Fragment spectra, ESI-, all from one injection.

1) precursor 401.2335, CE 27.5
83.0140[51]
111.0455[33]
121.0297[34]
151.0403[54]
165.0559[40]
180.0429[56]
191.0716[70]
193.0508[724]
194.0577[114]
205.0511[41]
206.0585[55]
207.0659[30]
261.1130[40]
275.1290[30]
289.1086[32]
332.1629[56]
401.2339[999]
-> C24H33O5-; most likely C24H34O5 as [M-H]-. No structure assigned.

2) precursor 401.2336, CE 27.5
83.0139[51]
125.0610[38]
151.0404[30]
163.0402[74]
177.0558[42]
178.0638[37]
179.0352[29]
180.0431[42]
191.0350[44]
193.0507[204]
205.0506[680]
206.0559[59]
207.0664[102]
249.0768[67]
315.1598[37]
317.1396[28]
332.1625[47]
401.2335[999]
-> C24H33O5-; most likely C24H34O5 as [M-H]-. No structure assigned.

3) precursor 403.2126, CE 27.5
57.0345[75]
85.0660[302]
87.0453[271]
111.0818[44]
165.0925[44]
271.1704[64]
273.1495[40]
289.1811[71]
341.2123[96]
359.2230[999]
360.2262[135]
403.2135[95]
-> Composition C23H31O6-; not identified further.

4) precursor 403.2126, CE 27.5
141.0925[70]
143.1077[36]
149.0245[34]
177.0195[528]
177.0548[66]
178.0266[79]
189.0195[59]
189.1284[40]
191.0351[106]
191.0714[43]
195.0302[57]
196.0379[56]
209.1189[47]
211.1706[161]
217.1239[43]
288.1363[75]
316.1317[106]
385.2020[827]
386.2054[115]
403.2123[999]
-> Composition C23H31O6-; not identified further.

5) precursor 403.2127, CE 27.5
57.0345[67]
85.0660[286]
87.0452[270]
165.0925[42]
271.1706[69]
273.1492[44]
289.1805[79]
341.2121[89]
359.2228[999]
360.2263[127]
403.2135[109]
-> Composition C23H31O6-; not identified further.

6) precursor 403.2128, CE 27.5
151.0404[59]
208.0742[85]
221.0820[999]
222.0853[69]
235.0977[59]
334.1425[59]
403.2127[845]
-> Composition C23H31O6-; not identified further.

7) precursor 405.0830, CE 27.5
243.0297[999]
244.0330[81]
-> C19H17O10-; most likely C19H18O10 as [M-H]-. No structure assigned.
Chance of each structure for C19H18O10 [M-H]-: O=c1c2ccc(OC3OC(CO)C(O)C(O)C3O)c(O)c2oc2cccc(O)c12 (0.13); not listed (0.87)

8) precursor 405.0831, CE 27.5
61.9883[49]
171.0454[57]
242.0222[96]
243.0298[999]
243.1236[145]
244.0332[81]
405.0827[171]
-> C19H17O10-; most likely C19H18O10 as [M-H]-. No structure assigned.

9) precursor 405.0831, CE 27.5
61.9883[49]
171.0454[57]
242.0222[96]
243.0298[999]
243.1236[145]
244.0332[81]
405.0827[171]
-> C19H17O10-; most likely C19H18O10 as [M-H]-. No structure assigned.

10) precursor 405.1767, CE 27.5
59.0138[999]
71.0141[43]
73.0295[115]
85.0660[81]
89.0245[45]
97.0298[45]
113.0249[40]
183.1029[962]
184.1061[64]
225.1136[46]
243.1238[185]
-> Composition C18H29O10-; not identified further.

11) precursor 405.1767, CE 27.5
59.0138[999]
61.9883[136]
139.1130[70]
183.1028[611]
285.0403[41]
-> Composition C18H29O10-; not identified further.

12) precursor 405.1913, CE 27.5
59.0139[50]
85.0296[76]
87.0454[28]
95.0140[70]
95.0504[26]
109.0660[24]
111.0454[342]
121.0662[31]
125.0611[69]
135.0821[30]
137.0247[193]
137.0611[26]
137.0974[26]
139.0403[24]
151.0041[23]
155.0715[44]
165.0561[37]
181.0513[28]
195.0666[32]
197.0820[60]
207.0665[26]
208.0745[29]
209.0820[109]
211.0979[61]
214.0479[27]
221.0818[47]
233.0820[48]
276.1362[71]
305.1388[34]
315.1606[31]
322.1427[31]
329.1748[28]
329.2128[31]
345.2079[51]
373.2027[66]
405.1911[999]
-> C22H29O7-; most likely C22H30O7 as [M-H]-. No structure assigned.

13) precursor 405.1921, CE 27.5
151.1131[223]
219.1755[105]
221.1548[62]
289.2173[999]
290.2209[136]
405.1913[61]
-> C22H29O7-; most likely C22H30O7 as [M-H]-. No structure assigned.

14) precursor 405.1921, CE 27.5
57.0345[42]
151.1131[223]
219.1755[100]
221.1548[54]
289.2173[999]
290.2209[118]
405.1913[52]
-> C22H29O7-; most likely C22H30O7 as [M-H]-. No structure assigned.

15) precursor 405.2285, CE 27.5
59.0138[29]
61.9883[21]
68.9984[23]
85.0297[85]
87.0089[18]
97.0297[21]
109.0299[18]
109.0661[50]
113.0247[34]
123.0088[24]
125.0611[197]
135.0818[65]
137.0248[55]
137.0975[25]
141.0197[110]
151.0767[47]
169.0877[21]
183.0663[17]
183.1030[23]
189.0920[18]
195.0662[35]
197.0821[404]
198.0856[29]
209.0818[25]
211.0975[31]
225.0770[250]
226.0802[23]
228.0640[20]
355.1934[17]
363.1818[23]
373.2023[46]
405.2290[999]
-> Ion formula probably C23H33O6-.

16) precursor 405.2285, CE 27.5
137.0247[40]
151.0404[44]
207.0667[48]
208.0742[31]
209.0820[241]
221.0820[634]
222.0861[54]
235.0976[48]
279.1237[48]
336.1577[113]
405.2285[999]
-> C23H33O6-; most likely C23H34O6 as [M-H]-. No structure assigned.

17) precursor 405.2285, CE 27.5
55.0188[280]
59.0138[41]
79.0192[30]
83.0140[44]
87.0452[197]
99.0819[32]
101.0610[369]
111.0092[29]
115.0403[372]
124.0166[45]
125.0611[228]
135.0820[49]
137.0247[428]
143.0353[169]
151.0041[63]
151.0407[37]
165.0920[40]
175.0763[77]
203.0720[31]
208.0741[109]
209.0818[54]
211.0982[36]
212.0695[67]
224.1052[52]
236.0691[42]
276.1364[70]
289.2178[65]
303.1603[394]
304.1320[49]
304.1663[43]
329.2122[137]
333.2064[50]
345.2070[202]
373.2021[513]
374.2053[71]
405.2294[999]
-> Composition C23H33O6-; not identified further.

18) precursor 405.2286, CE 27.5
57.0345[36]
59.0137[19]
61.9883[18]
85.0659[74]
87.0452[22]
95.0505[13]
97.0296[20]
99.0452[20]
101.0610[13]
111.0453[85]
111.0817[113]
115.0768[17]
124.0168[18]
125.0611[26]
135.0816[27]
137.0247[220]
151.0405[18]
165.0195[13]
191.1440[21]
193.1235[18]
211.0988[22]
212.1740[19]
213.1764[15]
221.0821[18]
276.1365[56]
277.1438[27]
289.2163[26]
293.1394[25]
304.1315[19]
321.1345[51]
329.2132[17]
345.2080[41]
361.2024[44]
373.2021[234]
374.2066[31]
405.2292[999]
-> Composition C23H33O6-; not identified further.

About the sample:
Study organism: Hypericum longistylum
Acquired on: Q Exactive
Title: Reference metabolome of Hypericum longistylum, several tissues, redundant spectra removed
